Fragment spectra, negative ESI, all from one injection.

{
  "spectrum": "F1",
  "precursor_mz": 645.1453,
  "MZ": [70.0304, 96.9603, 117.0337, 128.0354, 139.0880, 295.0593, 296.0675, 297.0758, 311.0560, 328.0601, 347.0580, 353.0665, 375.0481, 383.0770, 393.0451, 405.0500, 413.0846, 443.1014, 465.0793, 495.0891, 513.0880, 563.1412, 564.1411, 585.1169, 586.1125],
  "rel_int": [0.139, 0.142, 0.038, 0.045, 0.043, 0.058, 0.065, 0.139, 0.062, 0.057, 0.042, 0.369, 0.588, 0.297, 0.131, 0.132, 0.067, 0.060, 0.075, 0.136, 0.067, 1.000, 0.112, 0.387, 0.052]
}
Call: No annotation. CE 27.5.

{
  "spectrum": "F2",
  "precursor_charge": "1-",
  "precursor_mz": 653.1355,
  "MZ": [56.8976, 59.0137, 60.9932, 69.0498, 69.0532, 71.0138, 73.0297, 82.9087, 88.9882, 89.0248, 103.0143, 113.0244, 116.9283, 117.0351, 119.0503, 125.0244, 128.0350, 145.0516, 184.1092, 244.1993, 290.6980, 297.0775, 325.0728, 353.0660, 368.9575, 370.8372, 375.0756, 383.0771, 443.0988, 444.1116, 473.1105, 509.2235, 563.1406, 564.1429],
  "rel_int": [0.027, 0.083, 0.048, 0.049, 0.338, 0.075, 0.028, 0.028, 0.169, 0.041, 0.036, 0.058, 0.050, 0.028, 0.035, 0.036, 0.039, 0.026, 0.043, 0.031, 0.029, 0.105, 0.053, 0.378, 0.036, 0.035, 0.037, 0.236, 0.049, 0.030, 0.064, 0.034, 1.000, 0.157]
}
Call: Composition C28H29O18-; not identified further. CE 27.5.
Peaks: m/z 59.0137 C2H3O2-; m/z 60.9932 CHO3-; m/z 71.0138 C3H3O2-; m/z 88.9882 C2HO4-; m/z 89.0248 C3H5O3-; m/z 113.0244 C5H5O3-; m/z 297.0775 C17H13O5-; m/z 325.0728 C18H13O6-; m/z 383.0771 C20H15O8-; m/z 443.0988 C22H19O10-; m/z 473.1105 C23H21O11-; m/z 563.1406 C26H27O14-

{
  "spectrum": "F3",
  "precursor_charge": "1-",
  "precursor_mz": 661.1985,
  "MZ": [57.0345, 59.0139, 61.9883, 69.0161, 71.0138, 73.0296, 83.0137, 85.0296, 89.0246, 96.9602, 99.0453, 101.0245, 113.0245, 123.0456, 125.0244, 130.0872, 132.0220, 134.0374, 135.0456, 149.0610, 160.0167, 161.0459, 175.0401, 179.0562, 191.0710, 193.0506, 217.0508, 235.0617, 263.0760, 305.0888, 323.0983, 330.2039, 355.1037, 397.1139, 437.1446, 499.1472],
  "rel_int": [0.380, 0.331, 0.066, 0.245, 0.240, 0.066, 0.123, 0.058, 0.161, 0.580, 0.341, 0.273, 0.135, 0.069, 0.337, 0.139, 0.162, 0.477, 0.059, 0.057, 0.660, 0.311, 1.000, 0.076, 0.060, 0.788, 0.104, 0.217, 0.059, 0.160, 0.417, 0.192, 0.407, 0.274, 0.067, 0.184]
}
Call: Ion C28H37O18-, likely [M-H]- of C28H38O18; structure open. CE 27.5.
Peaks: m/z 57.0345 C3H5O-; m/z 59.0139 C2H3O2-; m/z 71.0138 C3H3O2-; m/z 73.0296 C3H5O2-; m/z 83.0137 C4H3O2-; m/z 85.0296 C4H5O2-; m/z 89.0246 C3H5O3-; m/z 99.0453 C5H7O2-; m/z 101.0245 C4H5O3-; m/z 113.0245 C5H5O3-; m/z 123.0456 C7H7O2-; m/z 125.0244 C6H5O3-; m/z 134.0374 C8H6O2-•; m/z 135.0456 C8H7O2-; m/z 149.0610 C9H9O2-; m/z 161.0459 C6H9O5-; m/z 175.0401 C10H7O3-; m/z 179.0562 C6H11O6-; m/z 191.0710 C11H11O3-; m/z 193.0506 C10H9O4-; m/z 217.0508 C12H9O4-; m/z 235.0617 C12H11O5-; m/z 305.0888 C12H17O9-; m/z 323.0983 C12H19O10-; m/z 355.1037 C16H19O9-; m/z 397.1139 C18H21O10-; m/z 499.1472 C22H27O13-

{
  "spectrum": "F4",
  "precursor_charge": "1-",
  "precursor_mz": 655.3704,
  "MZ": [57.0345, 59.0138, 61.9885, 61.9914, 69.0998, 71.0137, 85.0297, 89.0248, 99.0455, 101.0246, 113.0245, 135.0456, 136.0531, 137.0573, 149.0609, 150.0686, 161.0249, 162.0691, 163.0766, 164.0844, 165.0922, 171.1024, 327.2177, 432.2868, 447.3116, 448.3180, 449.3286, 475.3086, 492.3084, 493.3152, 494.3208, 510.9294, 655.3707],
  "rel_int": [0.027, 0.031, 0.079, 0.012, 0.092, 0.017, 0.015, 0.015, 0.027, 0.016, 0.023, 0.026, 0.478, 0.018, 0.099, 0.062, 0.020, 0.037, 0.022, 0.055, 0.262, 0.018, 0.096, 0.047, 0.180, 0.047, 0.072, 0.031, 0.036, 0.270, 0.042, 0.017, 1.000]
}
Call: Composition C34H55O12-; not identified further. CE 27.5.
Peaks: m/z 57.0345 C3H5O-; m/z 59.0138 C2H3O2-; m/z 99.0455 C5H7O2-; m/z 113.0245 C5H5O3-; m/z 135.0456 C8H7O2-; m/z 136.0531 C8H8O2-•; m/z 149.0609 C9H9O2-; m/z 150.0686 C9H10O2-•; m/z 161.0249 C9H5O3-; m/z 163.0766 C10H11O2-; m/z 164.0844 C10H12O2-•; m/z 165.0922 C10H13O2-; m/z 327.2177 C18H31O5-; m/z 447.3116 C27H43O5-; m/z 449.3286 C27H45O5-; m/z 475.3086 C28H43O6-; m/z 655.3707 C34H55O12- (precursor)

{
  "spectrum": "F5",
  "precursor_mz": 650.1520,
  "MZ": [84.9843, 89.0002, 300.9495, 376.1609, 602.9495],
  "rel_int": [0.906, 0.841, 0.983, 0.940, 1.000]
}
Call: No annotation. CE 27.5.

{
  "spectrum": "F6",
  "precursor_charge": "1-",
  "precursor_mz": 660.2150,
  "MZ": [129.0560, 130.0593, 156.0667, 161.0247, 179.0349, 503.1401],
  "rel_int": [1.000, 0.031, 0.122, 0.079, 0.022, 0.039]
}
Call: The ion is best explained as C28H38NO17-. CE 27.5.
Peaks: m/z 129.0560 C6H9O3-; m/z 156.0667 C7H10NO3-; m/z 161.0247 C9H5O3-

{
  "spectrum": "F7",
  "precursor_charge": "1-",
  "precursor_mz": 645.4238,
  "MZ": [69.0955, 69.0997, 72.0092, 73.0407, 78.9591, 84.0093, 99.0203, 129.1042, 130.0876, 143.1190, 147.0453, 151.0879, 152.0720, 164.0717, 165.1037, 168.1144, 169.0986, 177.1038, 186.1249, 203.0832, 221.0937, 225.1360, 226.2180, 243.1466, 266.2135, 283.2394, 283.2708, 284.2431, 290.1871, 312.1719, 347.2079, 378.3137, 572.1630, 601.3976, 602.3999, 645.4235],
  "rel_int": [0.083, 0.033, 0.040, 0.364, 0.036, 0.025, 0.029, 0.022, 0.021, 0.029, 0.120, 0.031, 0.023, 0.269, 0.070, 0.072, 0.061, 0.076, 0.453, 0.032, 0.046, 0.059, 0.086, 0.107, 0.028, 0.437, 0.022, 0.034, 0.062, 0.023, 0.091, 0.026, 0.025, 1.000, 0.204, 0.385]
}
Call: Ion C35H57N4O7-, likely [M-H]- of C35H58N4O7; structure open. Class: Polypeptides. CE 27.5.
Peaks: m/z 72.0092 C2H2NO2-; m/z 73.0407 C2H5N2O-; m/z 147.0453 C9H7O2-; m/z 164.0717 C9H10NO2-; m/z 165.1037 C9H13N2O-; m/z 168.1144 C8H14N3O-; m/z 169.0986 C8H13N2O2-; m/z 177.1038 C10H13N2O-; m/z 186.1249 C8H16N3O2-; m/z 221.0937 C11H13N2O3-; m/z 225.1360 C10H17N4O2-; m/z 226.2180 C14H28NO-; m/z 243.1466 C10H19N4O3-; m/z 283.2394 C16H31N2O2-; m/z 290.1871 C16H24N3O2-; m/z 347.2079 C17H31O7-; m/z 601.3976 C33H53N4O6-; m/z 645.4235 C35H57N4O7- (precursor)

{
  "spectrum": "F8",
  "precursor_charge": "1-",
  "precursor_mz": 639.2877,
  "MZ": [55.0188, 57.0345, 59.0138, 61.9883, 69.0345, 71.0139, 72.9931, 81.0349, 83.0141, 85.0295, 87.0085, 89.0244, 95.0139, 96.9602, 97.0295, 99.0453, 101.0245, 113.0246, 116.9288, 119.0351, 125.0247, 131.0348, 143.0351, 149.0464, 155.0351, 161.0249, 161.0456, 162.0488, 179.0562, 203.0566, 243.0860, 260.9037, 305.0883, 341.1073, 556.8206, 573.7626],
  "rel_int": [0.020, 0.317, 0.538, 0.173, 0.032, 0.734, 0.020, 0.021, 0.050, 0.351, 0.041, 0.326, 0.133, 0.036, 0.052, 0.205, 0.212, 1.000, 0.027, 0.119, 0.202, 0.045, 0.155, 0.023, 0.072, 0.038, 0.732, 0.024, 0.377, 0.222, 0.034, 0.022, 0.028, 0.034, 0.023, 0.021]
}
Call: Composition C28H47O16-; not identified further. CE 27.5.
Peaks: m/z 57.0345 C3H5O-; m/z 59.0138 C2H3O2-; m/z 71.0139 C3H3O2-; m/z 83.0141 C4H3O2-; m/z 85.0295 C4H5O2-; m/z 87.0085 C3H3O3-; m/z 89.0244 C3H5O3-; m/z 95.0139 C5H3O2-; m/z 97.0295 C5H5O2-; m/z 99.0453 C5H7O2-; m/z 101.0245 C4H5O3-; m/z 113.0246 C5H5O3-; m/z 119.0351 C4H7O4-; m/z 125.0247 C6H5O3-; m/z 131.0348 C5H7O4-; m/z 143.0351 C6H7O4-; m/z 155.0351 C7H7O4-; m/z 161.0456 C6H9O5-; m/z 179.0562 C6H11O6-; m/z 203.0566 C8H11O6-

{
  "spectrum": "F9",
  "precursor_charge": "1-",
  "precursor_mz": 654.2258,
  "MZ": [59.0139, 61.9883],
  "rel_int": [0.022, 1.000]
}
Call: Formula only (level 4): ion C26H40NO18-; adduct uncertain. CE 27.5.

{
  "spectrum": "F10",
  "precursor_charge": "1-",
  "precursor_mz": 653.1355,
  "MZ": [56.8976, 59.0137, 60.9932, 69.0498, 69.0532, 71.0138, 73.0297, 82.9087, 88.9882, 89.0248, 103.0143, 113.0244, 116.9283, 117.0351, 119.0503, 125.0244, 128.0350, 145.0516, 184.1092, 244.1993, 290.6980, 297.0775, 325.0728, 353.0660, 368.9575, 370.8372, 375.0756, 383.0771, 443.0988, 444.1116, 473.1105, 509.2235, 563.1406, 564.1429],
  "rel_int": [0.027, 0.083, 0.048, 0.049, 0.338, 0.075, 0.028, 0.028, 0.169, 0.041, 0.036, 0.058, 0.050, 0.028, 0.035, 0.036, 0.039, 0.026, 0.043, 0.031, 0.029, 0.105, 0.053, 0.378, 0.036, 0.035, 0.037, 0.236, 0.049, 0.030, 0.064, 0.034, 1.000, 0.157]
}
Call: Composition C28H29O18-; not identified further. CE 27.5.
Peaks: m/z 59.0137 C2H3O2-; m/z 60.9932 CHO3-; m/z 71.0138 C3H3O2-; m/z 88.9882 C2HO4-; m/z 89.0248 C3H5O3-; m/z 113.0244 C5H5O3-; m/z 297.0775 C17H13O5-; m/z 325.0728 C18H13O6-; m/z 383.0771 C20H15O8-; m/z 443.0988 C22H19O10-; m/z 473.1105 C23H21O11-; m/z 563.1406 C26H27O14-

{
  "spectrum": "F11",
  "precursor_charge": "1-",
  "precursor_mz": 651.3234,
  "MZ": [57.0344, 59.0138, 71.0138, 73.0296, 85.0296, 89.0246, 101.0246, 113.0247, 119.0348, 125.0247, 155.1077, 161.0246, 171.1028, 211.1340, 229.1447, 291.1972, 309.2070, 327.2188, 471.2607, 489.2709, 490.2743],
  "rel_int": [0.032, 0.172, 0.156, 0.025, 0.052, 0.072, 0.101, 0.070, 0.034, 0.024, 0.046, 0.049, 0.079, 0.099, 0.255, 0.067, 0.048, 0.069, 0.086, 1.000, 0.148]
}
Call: Best ion formula, uncertain: C30H51O15-. CE 27.5.
Peaks: m/z 59.0138 C2H3O2-; m/z 71.0138 C3H3O2-; m/z 85.0296 C4H5O2-; m/z 89.0246 C3H5O3-; m/z 101.0246 C4H5O3-; m/z 113.0247 C5H5O3-; m/z 155.1077 C9H15O2-; m/z 161.0246 C9H5O3-; m/z 171.1028 C9H15O3-; m/z 211.1340 C12H19O3-; m/z 229.1447 C12H21O4-; m/z 291.1972 C18H27O3-; m/z 309.2070 C18H29O4-; m/z 327.2188 C18H31O5-; m/z 471.2607 C24H39O9-; m/z 489.2709 C24H41O10-

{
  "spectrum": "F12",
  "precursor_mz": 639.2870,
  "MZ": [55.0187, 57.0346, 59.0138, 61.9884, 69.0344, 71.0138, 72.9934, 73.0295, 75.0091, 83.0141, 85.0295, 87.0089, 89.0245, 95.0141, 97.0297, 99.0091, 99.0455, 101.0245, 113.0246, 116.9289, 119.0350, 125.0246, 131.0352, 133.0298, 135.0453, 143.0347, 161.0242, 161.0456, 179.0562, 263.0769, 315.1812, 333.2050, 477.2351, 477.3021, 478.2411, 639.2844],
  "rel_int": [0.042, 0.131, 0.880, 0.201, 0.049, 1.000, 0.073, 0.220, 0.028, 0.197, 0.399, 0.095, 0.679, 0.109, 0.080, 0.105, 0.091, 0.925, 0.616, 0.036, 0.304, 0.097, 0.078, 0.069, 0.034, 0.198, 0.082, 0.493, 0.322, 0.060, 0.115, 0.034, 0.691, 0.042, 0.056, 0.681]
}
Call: Unassigned. CE 27.5.

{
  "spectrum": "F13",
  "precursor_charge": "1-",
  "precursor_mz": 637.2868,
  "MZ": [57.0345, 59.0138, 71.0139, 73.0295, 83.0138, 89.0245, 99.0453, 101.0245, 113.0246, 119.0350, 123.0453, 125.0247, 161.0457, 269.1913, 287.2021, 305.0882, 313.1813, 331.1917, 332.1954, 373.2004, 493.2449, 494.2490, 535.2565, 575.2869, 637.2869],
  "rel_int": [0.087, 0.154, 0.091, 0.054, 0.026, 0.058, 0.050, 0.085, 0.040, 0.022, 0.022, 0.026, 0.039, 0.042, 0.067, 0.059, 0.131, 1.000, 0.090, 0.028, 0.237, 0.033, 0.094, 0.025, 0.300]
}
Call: Ion C32H45O13-, likely [M-H]- of C32H46O13; structure open. CE 27.5.
Peaks: m/z 57.0345 C3H5O-; m/z 59.0138 C2H3O2-; m/z 71.0139 C3H3O2-; m/z 73.0295 C3H5O2-; m/z 89.0245 C3H5O3-; m/z 99.0453 C5H7O2-; m/z 101.0245 C4H5O3-; m/z 113.0246 C5H5O3-; m/z 269.1913 C19H25O-; m/z 287.2021 C19H27O2-; m/z 305.0882 C12H17O9-; m/z 313.1813 C20H25O3-; m/z 331.1917 C20H27O4-; m/z 493.2449 C26H37O9-; m/z 535.2565 C28H39O10-; m/z 637.2869 C32H45O13- (precursor)

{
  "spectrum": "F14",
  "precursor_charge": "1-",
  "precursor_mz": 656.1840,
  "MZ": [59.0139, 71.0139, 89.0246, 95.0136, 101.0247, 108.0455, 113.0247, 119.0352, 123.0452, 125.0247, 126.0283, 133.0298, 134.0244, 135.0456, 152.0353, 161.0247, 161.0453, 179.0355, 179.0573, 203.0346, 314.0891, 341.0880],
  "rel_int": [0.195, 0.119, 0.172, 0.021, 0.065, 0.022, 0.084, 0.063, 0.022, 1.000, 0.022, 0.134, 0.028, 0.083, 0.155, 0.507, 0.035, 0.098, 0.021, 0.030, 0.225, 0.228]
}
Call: Best ion formula, uncertain: C28H34NO17-. CE 27.5.
Peaks: m/z 59.0139 C2H3O2-; m/z 71.0139 C3H3O2-; m/z 89.0246 C3H5O3-; m/z 101.0247 C4H5O3-; m/z 113.0247 C5H5O3-; m/z 119.0352 C4H7O4-; m/z 125.0247 C6H5O3-; m/z 133.0298 C8H5O2-; m/z 135.0456 C8H7O2-; m/z 152.0353 C7H6NO3-; m/z 161.0247 C9H5O3-; m/z 179.0355 C9H7O4-; m/z 314.0891 C13H16NO8-; m/z 341.0880 C15H17O9-

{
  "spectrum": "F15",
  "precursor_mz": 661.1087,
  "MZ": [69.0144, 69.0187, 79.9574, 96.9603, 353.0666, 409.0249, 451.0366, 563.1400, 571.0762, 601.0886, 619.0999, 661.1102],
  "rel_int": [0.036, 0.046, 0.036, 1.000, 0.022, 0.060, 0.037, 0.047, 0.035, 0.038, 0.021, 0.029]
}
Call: No annotation. CE 27.5.

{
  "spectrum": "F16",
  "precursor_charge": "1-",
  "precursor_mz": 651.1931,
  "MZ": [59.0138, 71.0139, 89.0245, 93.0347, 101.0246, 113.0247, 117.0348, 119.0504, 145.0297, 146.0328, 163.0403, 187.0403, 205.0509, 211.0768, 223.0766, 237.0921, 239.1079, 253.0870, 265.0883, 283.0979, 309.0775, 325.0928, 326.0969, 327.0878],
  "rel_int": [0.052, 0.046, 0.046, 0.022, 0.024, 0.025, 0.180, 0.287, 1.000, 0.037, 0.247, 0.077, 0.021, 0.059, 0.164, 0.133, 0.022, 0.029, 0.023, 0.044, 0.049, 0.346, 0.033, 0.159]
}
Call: Composition C30H35O16-; not identified further. Class: Cinnamic acids and derivatives. CE 27.5.
Peaks: m/z 59.0138 C2H3O2-; m/z 71.0139 C3H3O2-; m/z 89.0245 C3H5O3-; m/z 117.0348 C8H5O-; m/z 119.0504 C8H7O-; m/z 145.0297 C9H5O2-; m/z 163.0403 C9H7O3-; m/z 187.0403 C11H7O3-; m/z 211.0768 C14H11O2-; m/z 223.0766 C15H11O2-; m/z 237.0921 C16H13O2-; m/z 283.0979 C17H15O4-; m/z 309.0775 C18H13O5-; m/z 325.0928 C15H17O8-; m/z 327.0878 C18H15O6-

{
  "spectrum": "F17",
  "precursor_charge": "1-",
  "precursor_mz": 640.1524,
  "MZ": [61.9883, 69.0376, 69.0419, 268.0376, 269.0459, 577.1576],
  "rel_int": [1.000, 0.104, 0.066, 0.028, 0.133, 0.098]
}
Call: Formula only (level 4): ion C27H30NO17-; adduct uncertain. CE 27.5.
Peaks: m/z 269.0459 C15H9O5-

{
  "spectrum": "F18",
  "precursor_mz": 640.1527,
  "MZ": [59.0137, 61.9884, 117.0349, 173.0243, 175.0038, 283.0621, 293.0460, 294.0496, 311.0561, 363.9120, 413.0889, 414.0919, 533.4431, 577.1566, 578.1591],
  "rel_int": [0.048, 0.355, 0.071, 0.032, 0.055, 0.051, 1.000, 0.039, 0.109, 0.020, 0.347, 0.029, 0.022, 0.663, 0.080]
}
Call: Not annotated. CE 27.5.
